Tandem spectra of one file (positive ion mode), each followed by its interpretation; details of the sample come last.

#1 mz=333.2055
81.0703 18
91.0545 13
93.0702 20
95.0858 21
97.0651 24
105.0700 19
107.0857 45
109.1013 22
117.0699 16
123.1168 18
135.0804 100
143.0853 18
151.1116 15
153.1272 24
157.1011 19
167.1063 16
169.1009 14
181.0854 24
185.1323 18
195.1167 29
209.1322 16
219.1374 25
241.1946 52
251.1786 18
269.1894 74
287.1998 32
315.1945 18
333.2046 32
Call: The ion is C20H29O4+. Confidence 1.00. Elutes at 167 s.
Assigned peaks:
- 333.2046 C20H29O4+ (precursor)
- 269.1894 C19H25O+
- 241.1946 C18H25+
- 185.1323 C14H17+
- 181.0854 C10H13O3+
- 169.1009 C13H13+
- 167.1063 C10H15O2+
- 157.1011 C12H13+
- 153.1272 C10H17O+
- 151.1116 C10H15O+
- 143.0853 C11H11+
- 135.0804 C9H11O+
- 123.1168 C9H15+
- 117.0699 C9H9+
- 109.1013 C8H13+
- 107.0857 C8H11+
- 105.0700 C8H9+
- 97.0651 C6H9O+
- 95.0858 C7H11+
- 93.0702 C7H9+
- 91.0545 C7H7+
- 81.0703 C6H9+

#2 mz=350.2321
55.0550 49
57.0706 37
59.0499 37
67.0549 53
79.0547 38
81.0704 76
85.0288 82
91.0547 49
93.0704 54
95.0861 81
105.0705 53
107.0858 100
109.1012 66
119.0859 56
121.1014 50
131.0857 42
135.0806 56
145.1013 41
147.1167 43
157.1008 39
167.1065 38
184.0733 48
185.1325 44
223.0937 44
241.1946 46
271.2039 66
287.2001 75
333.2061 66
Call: The ion is best explained as C20H32NO4+. Elutes at 169 s.
Assigned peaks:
- 333.2061 C20H29O4+
- 287.2001 C19H27O2+
- 241.1946 C18H25+
- 185.1325 C14H17+
- 184.0733 C9H12O4+•
- 167.1065 C10H15O2+
- 157.1008 C12H13+
- 147.1167 C11H15+
- 145.1013 C11H13+
- 135.0806 C9H11O+
- 131.0857 C10H11+
- 121.1014 C9H13+
- 119.0859 C9H11+
- 109.1012 C8H13+
- 107.0858 C8H11+
- 105.0705 C8H9+
- 95.0861 C7H11+
- 93.0704 C7H9+
- 91.0547 C7H7+
- 85.0288 C4H5O2+
- 81.0704 C6H9+
- 79.0547 C6H7+
- 67.0549 C5H7+
- 59.0499 C3H7O+
- 57.0706 C4H9+
- 55.0550 C4H7+

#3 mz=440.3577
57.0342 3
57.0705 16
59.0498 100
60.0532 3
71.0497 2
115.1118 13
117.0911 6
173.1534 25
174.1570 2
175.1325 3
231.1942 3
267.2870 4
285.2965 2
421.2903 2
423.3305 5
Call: Ion C22H50NO7+, likely [M+NH4]+ of C22H46O7; structure open. Likely class: Organooxygen compounds. Confidence 0.94. Elutes at 177 s.
Possible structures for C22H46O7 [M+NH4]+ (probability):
- CCCCOCC(C)OCC(C)OCC(C)OCC(C)OCC(C)OCC(C)O 0.29
- CCCCOC(C)COC(C)COC(C)COC(C)COC(C)COC(C)CO 0.18
- CC(C)COC(C)COC(C)COC(C)COC(C)COC(C)COC(C)CO 0.04
- not listed 0.49
Assigned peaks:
- 173.1534 C10H21O2+
- 117.0911 C6H13O2+
- 115.1118 C7H15O+
- 59.0498 C3H7O+
- 57.0705 C4H9+

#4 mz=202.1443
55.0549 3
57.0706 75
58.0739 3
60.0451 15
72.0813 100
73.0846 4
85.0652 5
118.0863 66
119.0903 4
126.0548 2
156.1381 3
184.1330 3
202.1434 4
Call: Ion C10H20NO3+, likely [M+H]+ of C10H19NO3; structure open. Likely class: Carboxylic acids and derivatives. Confidence 0.98. Elutes at 146 s.
Possible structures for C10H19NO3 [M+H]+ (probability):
- 3-methyl-2-(2-methylbutanoylamino)butanoic acid, CCC(C)C(=O)NC(C(=O)O)C(C)C (in silico) 0.07
- CC(C)CC(=O)NC(C(=O)O)C(C)C 0.04
- not listed 0.89
Assigned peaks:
- 202.1434 C10H20NO3+ (precursor)
- 118.0863 C5H12NO2+
- 85.0652 C5H9O+
- 72.0813 C4H10N+
- 60.0451 C2H6NO+
- 57.0706 C4H9+

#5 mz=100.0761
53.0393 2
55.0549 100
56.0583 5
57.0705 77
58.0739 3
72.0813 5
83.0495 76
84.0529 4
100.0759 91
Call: The ion is C5H10NO+. Confidence 1.00. Elutes at 153 s.
Assigned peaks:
- 100.0759 C5H10NO+ (precursor)
- 83.0495 C5H7O+
- 72.0813 C4H10N+
- 57.0705 C4H9+
- 55.0549 C4H7+

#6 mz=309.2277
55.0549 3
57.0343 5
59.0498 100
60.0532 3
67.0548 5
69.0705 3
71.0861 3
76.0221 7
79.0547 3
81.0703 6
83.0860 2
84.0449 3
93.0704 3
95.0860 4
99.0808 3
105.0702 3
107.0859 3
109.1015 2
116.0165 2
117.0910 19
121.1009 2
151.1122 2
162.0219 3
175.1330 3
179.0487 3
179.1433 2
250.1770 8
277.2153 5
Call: Ion C15H33O6+, likely [M+H]+ of C15H32O6; structure open. Likely class: Organooxygen compounds. Confidence 0.93. Elutes at 148 s.
Possible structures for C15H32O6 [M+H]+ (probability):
- PPG (5), CC(O)COC(C)COC(C)COC(C)COC(C)CO 0.28
- CC(O)COCC(C)OC(C)COCC(C)OC(C)CO 0.08
- CC(O)COC(C)COCC(C)OCC(C)OCC(C)O 0.04
- OCCCOCCCOCCCOCCCOCCCO 0.03
- not listed 0.57
Assigned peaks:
- 117.0910 C6H13O2+
- 95.0860 C7H11+
- 81.0703 C6H9+
- 67.0548 C5H7+
- 59.0498 C3H7O+
- 57.0343 C3H5O+

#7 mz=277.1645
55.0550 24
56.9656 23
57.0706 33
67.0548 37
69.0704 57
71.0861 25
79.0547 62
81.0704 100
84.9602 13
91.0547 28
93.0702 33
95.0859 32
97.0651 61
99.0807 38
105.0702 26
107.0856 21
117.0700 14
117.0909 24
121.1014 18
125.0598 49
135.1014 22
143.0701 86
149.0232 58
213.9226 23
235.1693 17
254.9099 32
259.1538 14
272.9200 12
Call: Ion C13H25O6+, likely [M+H]+ of C13H24O6; structure open. Confidence 0.94. Elutes at 136 s.
Assigned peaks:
- 259.1538 C13H23O5+
- 143.0701 C7H11O3+
- 135.1014 C6H15O3+
- 125.0598 C7H9O2+
- 121.1014 C9H13+
- 117.0909 C6H13O2+
- 117.0700 C9H9+
- 107.0856 C8H11+
- 105.0702 C8H9+
- 99.0807 C6H11O+
- 97.0651 C6H9O+
- 95.0859 C7H11+
- 93.0702 C7H9+
- 91.0547 C7H7+
- 81.0704 C6H9+
- 79.0547 C6H7+
- 71.0861 C5H11+
- 69.0704 C5H9+
- 67.0548 C5H7+
- 57.0706 C4H9+
- 55.0550 C4H7+

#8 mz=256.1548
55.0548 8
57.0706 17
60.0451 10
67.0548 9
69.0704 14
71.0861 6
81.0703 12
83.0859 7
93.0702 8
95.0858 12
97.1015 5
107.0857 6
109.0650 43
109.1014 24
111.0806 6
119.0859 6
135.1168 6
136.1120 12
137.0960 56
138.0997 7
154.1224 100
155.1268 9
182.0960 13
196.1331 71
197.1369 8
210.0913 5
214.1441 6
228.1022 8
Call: The ion is C13H22NO4+. Confidence 0.99. Elutes at 148 s.
Assigned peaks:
- 214.1441 C11H20NO3+
- 196.1331 C11H18NO2+
- 154.1224 C9H16NO+
- 137.0960 C9H13O+
- 136.1120 C9H14N+
- 135.1168 C10H15+
- 119.0859 C9H11+
- 111.0806 C7H11O+
- 109.1014 C8H13+
- 109.0650 C7H9O+
- 107.0857 C8H11+
- 97.1015 C7H13+
- 95.0858 C7H11+
- 93.0702 C7H9+
- 83.0859 C6H11+
- 81.0703 C6H9+
- 71.0861 C5H11+
- 69.0704 C5H9+
- 67.0548 C5H7+
- 60.0451 C2H6NO+
- 57.0706 C4H9+
- 55.0548 C4H7+

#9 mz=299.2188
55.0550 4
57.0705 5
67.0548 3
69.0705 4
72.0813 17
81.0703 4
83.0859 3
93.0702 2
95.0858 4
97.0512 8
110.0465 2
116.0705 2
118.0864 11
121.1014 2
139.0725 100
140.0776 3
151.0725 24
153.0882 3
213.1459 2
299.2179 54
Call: Ion C13H27N6O2+, likely [M+H]+ of C13H26N6O2; structure open. Confidence 0.93. Elutes at 154 s.
Possible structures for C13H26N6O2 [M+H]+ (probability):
- 2-N,4-N-bis(butoxymethyl)-1,3,5-triazine-2,4,6-triamine, CCCCOCNc1nc(N)nc(NCOCCCC)n1 0.42
- 2-N,2-N-bis(butoxymethyl)-1,3,5-triazine-2,4,6-triamine, CCCCOCN(COCCCC)c1nc(N)nc(N)n1 0.22
- not listed 0.36
Assigned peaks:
- 299.2179 C13H27N6O2+ (precursor)
- 118.0864 C5H12NO2+
- 72.0813 C4H10N+
- 57.0705 C4H9+

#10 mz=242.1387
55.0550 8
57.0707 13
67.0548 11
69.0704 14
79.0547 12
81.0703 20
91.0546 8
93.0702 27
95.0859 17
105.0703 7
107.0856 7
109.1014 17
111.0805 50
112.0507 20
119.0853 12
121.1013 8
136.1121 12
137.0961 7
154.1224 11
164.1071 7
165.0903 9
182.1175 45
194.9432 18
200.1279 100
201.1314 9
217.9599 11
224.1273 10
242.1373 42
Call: Ion C12H20NO4+, likely [M+H]+ of C12H19NO4; structure open. Confidence 0.70. Elutes at 138 s.
Assigned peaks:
- 242.1373 C12H20NO4+ (precursor)
- 200.1279 C10H18NO3+
- 182.1175 C10H16NO2+
- 165.0903 C10H13O2+
- 164.1071 C10H14NO+
- 154.1224 C9H16NO+
- 137.0961 C9H13O+
- 136.1121 C9H14N+
- 121.1013 C9H13+
- 119.0853 C9H11+
- 111.0805 C7H11O+
- 109.1014 C8H13+
- 107.0856 C8H11+
- 105.0703 C8H9+
- 95.0859 C7H11+
- 93.0702 C7H9+
- 91.0546 C7H7+
- 81.0703 C6H9+
- 79.0547 C6H7+
- 69.0704 C5H9+
- 67.0548 C5H7+
- 57.0707 C4H9+
- 55.0550 C4H7+

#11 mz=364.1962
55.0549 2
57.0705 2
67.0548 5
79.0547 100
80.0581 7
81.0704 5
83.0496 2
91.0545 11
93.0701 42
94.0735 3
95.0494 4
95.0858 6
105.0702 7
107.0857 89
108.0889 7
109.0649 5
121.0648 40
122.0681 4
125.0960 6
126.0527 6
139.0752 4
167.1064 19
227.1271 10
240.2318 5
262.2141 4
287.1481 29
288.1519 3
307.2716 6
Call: Ion C16H30NO8+, likely [M+NH4]+ of C16H26O8; structure open. Likely class: Carboxylic acids and derivatives. Confidence 0.96. Elutes at 162 s.
Possible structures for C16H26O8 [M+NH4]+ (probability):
- 3,6,8-triacetyloxyoctyl acetate, CC(=O)OCCC(CCC(CCOC(C)=O)OC(C)=O)OC(C)=O 0.17
- [6-acetyloxy-2,5-bis(acetyloxymethyl)hexyl] acetate, CC(=O)OCC(CCC(COC(C)=O)COC(C)=O)COC(C)=O 0.09
- 2,7,8-triacetyloxyoctyl acetate, CC(=O)OCC(CCCCC(COC(C)=O)OC(C)=O)OC(C)=O 0.08
- (3,5,6-triacetyloxy-2-methylheptyl) acetate, CC(=O)OCC(C)C(CC(OC(C)=O)C(C)OC(C)=O)OC(C)=O 0.08
- not listed 0.58
Assigned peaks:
- 167.1064 C10H15O2+
- 125.0960 C8H13O+
- 121.0648 C8H9O+
- 109.0649 C7H9O+
- 107.0857 C8H11+
- 105.0702 C8H9+
- 95.0858 C7H11+
- 95.0494 C6H7O+
- 93.0701 C7H9+
- 91.0545 C7H7+
- 81.0704 C6H9+
- 79.0547 C6H7+
- 67.0548 C5H7+

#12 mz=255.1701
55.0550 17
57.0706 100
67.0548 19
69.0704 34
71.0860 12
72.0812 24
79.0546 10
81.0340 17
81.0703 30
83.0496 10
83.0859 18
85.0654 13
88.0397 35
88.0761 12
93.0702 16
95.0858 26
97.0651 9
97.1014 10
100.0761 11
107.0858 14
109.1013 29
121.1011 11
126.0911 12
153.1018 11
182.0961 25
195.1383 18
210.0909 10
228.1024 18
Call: The ion is C13H23N2O3+. This ion alone may not settle the call. Confidence 0.92. Elutes at 160 s.
Assigned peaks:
- 195.1383 C12H19O2+
- 153.1018 C8H13N2O+
- 126.0911 C7H12NO+
- 121.1011 C9H13+
- 109.1013 C8H13+
- 107.0858 C8H11+
- 100.0761 C5H10NO+
- 97.1014 C7H13+
- 97.0651 C6H9O+
- 95.0858 C7H11+
- 93.0702 C7H9+
- 88.0761 C4H10NO+
- 88.0397 C3H6NO2+
- 85.0654 C5H9O+
- 83.0859 C6H11+
- 83.0496 C5H7O+
- 81.0703 C6H9+
- 81.0340 C5H5O+
- 79.0546 C6H7+
- 72.0812 C4H10N+
- 71.0860 C5H11+
- 69.0704 C5H9+
- 67.0548 C5H7+
- 57.0706 C4H9+
- 55.0550 C4H7+

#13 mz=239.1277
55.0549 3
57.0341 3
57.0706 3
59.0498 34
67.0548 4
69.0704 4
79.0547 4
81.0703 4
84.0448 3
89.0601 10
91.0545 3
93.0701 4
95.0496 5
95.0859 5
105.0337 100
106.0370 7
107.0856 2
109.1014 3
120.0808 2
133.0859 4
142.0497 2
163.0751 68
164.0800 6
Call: Ion C13H19O4+, likely [M+H]+ of C13H18O4; structure open. Confidence 0.95. Elutes at 159 s.
Possible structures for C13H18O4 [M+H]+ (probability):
- 2-[2-(2-methoxyethoxy)ethoxy]-1-phenylethanone, COCCOCCOCC(=O)c1ccccc1 0.14
- 1-(2-hydroxypropoxy)propan-2-yl benzoate, CC(O)COCC(C)OC(=O)c1ccccc1 0.09
- not listed 0.77
Assigned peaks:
- 163.0751 C10H11O2+
- 105.0337 C7H5O+
- 95.0859 C7H11+
- 95.0496 C6H7O+
- 93.0701 C7H9+
- 89.0601 C4H9O2+
- 81.0703 C6H9+
- 59.0498 C3H7O+

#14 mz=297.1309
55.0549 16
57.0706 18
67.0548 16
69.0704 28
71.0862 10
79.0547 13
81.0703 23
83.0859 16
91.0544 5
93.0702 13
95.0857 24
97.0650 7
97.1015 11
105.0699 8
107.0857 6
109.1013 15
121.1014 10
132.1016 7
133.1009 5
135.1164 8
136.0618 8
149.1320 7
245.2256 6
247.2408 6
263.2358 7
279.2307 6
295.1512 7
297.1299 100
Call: The ion is C13H22NaO6+. This ion alone may not settle the call. Confidence 0.92. Elutes at 140 s.
Assigned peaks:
- 297.1299 C13H22NaO6+ (precursor)
- 149.1320 C11H17+
- 135.1164 C10H15+
- 133.1009 C10H13+
- 121.1014 C9H13+
- 109.1013 C8H13+
- 107.0857 C8H11+
- 105.0699 C8H9+
- 97.1015 C7H13+
- 97.0650 C6H9O+
- 95.0857 C7H11+
- 93.0702 C7H9+
- 91.0544 C7H7+
- 83.0859 C6H11+
- 81.0703 C6H9+
- 79.0547 C6H7+
- 71.0862 C5H11+
- 69.0704 C5H9+
- 67.0548 C5H7+
- 57.0706 C4H9+
- 55.0549 C4H7+

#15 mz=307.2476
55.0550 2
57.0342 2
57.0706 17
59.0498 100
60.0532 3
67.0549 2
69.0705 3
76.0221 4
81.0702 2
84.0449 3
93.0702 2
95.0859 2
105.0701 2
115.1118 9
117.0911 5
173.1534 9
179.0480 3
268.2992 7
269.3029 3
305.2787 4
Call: Ion C16H35O5+, likely [M+H]+ of C16H34O5; structure open. Likely class: Organooxygen compounds. Confidence 0.96. Elutes at 169 s.
Possible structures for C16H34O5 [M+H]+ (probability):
- CCCCOCC(C)OCC(C)OCC(C)OCC(C)O 0.30
- 3-[3-[3-(3-butoxypropoxy)propoxy]propoxy]propan-1-ol, CCCCOCCCOCCCOCCCOCCCO 0.24
- 2-[2-[2-(2-butoxypropoxy)propoxy]propoxy]propan-1-ol, CCCCOC(C)COC(C)COC(C)COC(C)CO 0.05
- not listed 0.41
Assigned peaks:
- 173.1534 C10H21O2+
- 117.0911 C6H13O2+
- 115.1118 C7H15O+
- 59.0498 C3H7O+
- 57.0706 C4H9+

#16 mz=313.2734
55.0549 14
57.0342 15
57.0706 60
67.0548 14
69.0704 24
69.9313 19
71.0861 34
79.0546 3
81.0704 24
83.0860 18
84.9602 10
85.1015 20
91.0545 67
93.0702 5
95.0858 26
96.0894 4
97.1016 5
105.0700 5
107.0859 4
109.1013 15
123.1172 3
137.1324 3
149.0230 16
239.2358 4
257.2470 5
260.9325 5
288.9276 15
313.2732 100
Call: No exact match. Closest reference: MG 12:0 ([M+H-H2O]+ 257.2111), shifted by +56.0626 (+C4H8). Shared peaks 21, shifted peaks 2. That gives C19H37O3+. Treat the relationship as a lead only. Elutes at 110 s.
Assigned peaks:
- 313.2732 C19H37O3+ (precursor)
- 257.2470 C16H33O2+
- 137.1324 C10H17+
- 123.1172 C9H15+
- 109.1013 C8H13+
- 107.0859 C8H11+
- 105.0700 C8H9+
- 97.1016 C7H13+
- 95.0858 C7H11+
- 93.0702 C7H9+
- 91.0545 C7H7+
- 85.1015 C6H13+
- 83.0860 C6H11+
- 81.0704 C6H9+
- 79.0546 C6H7+
- 71.0861 C5H11+
- 69.0704 C5H9+
- 67.0548 C5H7+
- 57.0706 C4H9+
- 57.0342 C3H5O+
- 55.0549 C4H7+

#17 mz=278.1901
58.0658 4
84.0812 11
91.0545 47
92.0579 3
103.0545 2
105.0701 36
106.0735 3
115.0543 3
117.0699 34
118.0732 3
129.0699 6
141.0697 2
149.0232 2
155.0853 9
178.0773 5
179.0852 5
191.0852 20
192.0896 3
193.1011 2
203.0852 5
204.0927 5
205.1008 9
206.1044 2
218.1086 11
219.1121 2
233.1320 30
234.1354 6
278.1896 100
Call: The ion is C20H24N+. Likely class: Dibenzocycloheptenes. Confidence 1.00. Elutes at 155 s.
Assigned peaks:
- 278.1896 C20H24N+ (precursor)
- 233.1320 C18H17+
- 218.1086 C17H14+•
- 205.1008 C16H13+
- 193.1011 C15H13+
- 191.0852 C15H11+
- 179.0852 C14H11+
- 178.0773 C14H10+•
- 155.0853 C12H11+
- 141.0697 C11H9+
- 129.0699 C10H9+
- 117.0699 C9H9+
- 115.0543 C9H7+
- 105.0701 C8H9+
- 91.0545 C7H7+
- 84.0812 C5H10N+
- 58.0658 C3H8N+

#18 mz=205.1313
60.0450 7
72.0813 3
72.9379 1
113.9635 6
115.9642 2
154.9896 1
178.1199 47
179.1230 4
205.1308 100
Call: The ion is C10H18N2NaO+. Confidence 0.94. Elutes at 153 s.
Assigned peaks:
- 205.1308 C10H18N2NaO+ (precursor)
- 178.1199 C9H17NNaO+
- 72.0813 C4H10N+
- 60.0450 C2H6NO+

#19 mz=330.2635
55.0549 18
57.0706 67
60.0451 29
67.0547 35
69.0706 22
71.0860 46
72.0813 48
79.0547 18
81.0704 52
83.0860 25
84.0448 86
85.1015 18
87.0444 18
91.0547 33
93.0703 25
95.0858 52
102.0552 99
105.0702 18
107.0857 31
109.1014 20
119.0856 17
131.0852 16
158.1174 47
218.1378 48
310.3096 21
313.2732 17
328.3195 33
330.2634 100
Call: The ion is C18H36NO4+. Confidence 0.97. Elutes at 167 s.
Possible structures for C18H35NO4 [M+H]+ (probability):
- 2-(tridecylamino)pentanedioic acid, CCCCCCCCCCCCCNC(CCC(=O)O)C(=O)O 0.07
- not listed 0.93
Assigned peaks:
- 330.2634 C18H36NO4+ (precursor)
- 158.1174 C8H16NO2+
- 131.0852 C10H11+
- 119.0856 C9H11+
- 109.1014 C8H13+
- 107.0857 C8H11+
- 105.0702 C8H9+
- 102.0552 C4H8NO2+
- 95.0858 C7H11+
- 93.0703 C7H9+
- 91.0547 C7H7+
- 87.0444 C4H7O2+
- 85.1015 C6H13+
- 84.0448 C4H6NO+
- 83.0860 C6H11+
- 81.0704 C6H9+
- 79.0547 C6H7+
- 72.0813 C4H10N+
- 71.0860 C5H11+
- 69.0706 C5H9+
- 67.0547 C5H7+
- 60.0451 C2H6NO+
- 57.0706 C4H9+
- 55.0549 C4H7+

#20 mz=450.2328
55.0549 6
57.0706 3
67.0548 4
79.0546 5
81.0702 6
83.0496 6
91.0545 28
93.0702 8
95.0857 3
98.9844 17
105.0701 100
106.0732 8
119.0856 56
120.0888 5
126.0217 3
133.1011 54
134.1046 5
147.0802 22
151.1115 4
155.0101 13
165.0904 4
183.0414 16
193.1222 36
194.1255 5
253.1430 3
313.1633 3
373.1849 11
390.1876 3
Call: Ion C20H36NO10+, likely [M+NH4]+ of C20H32O10; structure open. Likely class: Carboxylic acids and derivatives. Confidence 0.93. Elutes at 166 s.
Possible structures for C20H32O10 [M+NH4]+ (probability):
- 5,6,7,8-tetraacetyloxydodecanoic acid, CCCCC(OC(C)=O)C(OC(C)=O)C(OC(C)=O)C(CCCC(=O)O)OC(C)=O 0.08
- CC(=O)OCCC(CC(CC(CC(C)OC(C)=O)OC(C)=O)OC(C)=O)OC(C)=O (in silico) 0.04
- not listed 0.88
Assigned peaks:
- 373.1849 C18H29O8+
- 193.1222 C12H17O2+
- 165.0904 C10H13O2+
- 151.1115 C10H15O+
- 147.0802 C10H11O+
- 133.1011 C10H13+
- 119.0856 C9H11+
- 105.0701 C8H9+
- 93.0702 C7H9+
- 91.0545 C7H7+
- 83.0496 C5H7O+
- 81.0702 C6H9+
- 79.0546 C6H7+
- 55.0549 C4H7+

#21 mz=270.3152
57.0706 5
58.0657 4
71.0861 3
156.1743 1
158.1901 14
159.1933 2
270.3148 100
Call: Ion C18H40N+, likely [M]+ of C18H40N; structure open. Likely class: Organonitrogen compounds. Confidence 0.89. Elutes at 172 s.
Possible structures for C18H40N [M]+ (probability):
- Dimethyldioctylammonium, CCCCCCCC[N+](C)(C)CCCCCCCC 0.29
- not listed 0.71
Assigned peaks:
- 270.3148 C18H40N+ (precursor)
- 158.1901 C10H24N+
- 156.1743 C10H22N+
- 71.0861 C5H11+
- 58.0657 C3H8N+
- 57.0706 C4H9+

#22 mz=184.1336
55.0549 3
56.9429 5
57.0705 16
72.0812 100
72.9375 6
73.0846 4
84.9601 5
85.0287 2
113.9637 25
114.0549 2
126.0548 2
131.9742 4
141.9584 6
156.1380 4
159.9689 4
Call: The ion is C10H18NO2+. Confidence 1.00. Elutes at 138 s.
Assigned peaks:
- 156.1380 C9H18NO+
- 72.0812 C4H10N+
- 57.0705 C4H9+

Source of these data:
Instrument: Q Exactive Plus
Method: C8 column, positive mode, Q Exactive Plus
Run type: blank
Dataset: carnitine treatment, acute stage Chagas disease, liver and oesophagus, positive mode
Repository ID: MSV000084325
